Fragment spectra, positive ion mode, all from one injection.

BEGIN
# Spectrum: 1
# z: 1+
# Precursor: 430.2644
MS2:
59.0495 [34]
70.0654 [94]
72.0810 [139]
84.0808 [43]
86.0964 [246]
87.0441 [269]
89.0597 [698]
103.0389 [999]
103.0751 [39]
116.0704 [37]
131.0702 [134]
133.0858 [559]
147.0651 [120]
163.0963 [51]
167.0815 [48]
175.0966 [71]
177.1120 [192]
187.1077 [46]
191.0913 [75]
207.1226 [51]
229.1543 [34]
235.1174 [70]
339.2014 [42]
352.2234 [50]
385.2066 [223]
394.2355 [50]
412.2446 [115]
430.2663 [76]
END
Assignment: The ion is C18H40NO10+. Confidence 0.97. Observed at 2.3 min.
Fragment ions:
  430.2663 = C18H40NO10+ precursor
  385.2066 = C16H33O10+ (loss of C2H7N)
  339.2014 = C15H31O8+ (loss of C3H9NO2)
  235.1174 = C10H19O6+ (loss of C8H21NO4)
  207.1226 = C9H19O5+
  191.0913 = C8H15O5+
  177.1120 = C8H17O4+
  175.0966 = C8H15O4+
  163.0963 = C7H15O4+
  147.0651 = C6H11O4+
  131.0702 = C6H11O3+
  103.0389 = C4H7O3+
  89.0597 = C4H9O2+
  87.0441 = C4H7O2+

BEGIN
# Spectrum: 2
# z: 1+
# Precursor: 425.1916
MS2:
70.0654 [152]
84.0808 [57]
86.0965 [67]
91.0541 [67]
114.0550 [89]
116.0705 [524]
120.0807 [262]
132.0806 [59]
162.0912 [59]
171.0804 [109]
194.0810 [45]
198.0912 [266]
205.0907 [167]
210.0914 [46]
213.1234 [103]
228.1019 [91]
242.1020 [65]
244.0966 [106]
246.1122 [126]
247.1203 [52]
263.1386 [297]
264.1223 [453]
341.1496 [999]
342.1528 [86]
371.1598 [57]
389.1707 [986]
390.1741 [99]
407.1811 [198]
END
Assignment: Likely formula C20H28N2O8 ([M+H]+, ion C20H29N2O8+). Likely class: Carboxylic acids and derivatives. Confidence 0.95. Observed at 2.3 min.
Fragment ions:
  407.1811 = C20H27N2O7+ (loss of H2O)
  389.1707 = C20H25N2O6+ (loss of 2 H2O)
  371.1598 = C20H23N2O5+ (loss of 3 H2O)
  341.1496 = C19H21N2O4+ (loss of CH8O4)
  264.1223 = C14H18NO4+ (loss of C6H11NO4)
  263.1386 = C14H19N2O3+ (loss of C6H10O5)
  246.1122 = C14H16NO3+ (loss of C6H13NO5)
  244.0966 = C14H14NO3+ (loss of C6H15NO5)
  242.1020 = C11H16NO5+ (loss of C9H13NO3)
  228.1019 = C14H14NO2+ (loss of C6H15NO6)
  213.1234 = C10H17N2O3+
  210.0914 = C14H12NO+
  198.0912 = C13H12NO+
  194.0810 = C10H12NO3+
  171.0804 = C12H11O+
  162.0912 = C10H12NO+
  132.0806 = C9H10N+
  120.0807 = C8H10N+
  116.0705 = C5H10NO2+
  114.0550 = C5H8NO2+
  91.0541 = C7H7+
  86.0965 = C5H12N+
  84.0808 = C5H10N+
  70.0654 = C4H8N+
Structure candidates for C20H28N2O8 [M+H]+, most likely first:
  O=C(CNC(Cc1ccccc1)C(=O)N1CCCC1C(=O)O)C(O)C(O)C(O)CO (in silico) 13%
  O=C(O)C1CCCN1C(=O)C(Cc1ccccc1)NCC1(O)OC(CO)C(O)C1O (in silico) 4%
  other 83%

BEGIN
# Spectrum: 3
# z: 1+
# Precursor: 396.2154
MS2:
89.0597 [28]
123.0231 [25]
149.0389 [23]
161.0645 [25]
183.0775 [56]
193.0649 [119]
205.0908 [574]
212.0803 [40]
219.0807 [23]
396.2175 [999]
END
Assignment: Unassigned. Observed at 2.4 min.

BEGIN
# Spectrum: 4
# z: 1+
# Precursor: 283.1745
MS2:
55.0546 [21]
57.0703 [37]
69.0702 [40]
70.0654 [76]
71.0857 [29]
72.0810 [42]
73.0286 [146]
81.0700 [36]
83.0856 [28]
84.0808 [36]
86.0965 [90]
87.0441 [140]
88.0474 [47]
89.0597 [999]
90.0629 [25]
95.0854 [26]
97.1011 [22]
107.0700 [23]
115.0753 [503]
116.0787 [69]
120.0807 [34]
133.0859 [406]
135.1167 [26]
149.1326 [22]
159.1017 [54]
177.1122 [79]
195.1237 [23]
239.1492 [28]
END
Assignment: The ion is C12H27O7+. Confidence 1.00. Observed at 2.3 min.
Fragment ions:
  177.1122 = C8H17O4+ (loss of C4H10O3)
  115.0753 = C6H11O2+ (loss of C6H16O5)
  89.0597 = C4H9O2+ (loss of C8H18O5)
  87.0441 = C4H7O2+ (loss of C8H20O5)
  73.0286 = C3H5O2+
  69.0702 = C5H9+

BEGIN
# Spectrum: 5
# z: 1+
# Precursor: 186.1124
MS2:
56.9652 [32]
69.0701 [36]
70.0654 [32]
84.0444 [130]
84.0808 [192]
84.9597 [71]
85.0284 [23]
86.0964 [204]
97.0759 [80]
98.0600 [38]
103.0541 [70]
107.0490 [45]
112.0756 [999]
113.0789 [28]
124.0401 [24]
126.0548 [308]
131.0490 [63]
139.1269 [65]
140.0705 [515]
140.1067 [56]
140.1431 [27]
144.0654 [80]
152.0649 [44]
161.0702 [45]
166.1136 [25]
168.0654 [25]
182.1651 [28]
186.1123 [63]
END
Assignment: Likely formula C9H15NO3 ([M+H]+, ion C9H16NO3+). Confidence 0.91. Observed at 2.4 min.
Fragment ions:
  186.1123 = C9H16NO3+ precursor
  144.0654 = C6H10NO3+ (loss of C3H6)
  140.1067 = C8H14NO+ (loss of CH2O2)
  140.0705 = C7H10NO2+ (loss of C2H6O)
  126.0548 = C6H8NO2+ (loss of C3H8O)
  112.0756 = C6H10NO+ (loss of C3H6O2)
  107.0490 = C7H7O+ (loss of C2H9NO2)
  103.0541 = C8H7+ (loss of CH9NO3)
  86.0964 = C5H12N+ (loss of C4H4O3)
  84.0808 = C5H10N+ (loss of C4H6O3)
  84.0444 = C4H6NO+ (loss of C5H10O2)

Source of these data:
Organism: Homo sapiens
MS platform: Q Exactive
Study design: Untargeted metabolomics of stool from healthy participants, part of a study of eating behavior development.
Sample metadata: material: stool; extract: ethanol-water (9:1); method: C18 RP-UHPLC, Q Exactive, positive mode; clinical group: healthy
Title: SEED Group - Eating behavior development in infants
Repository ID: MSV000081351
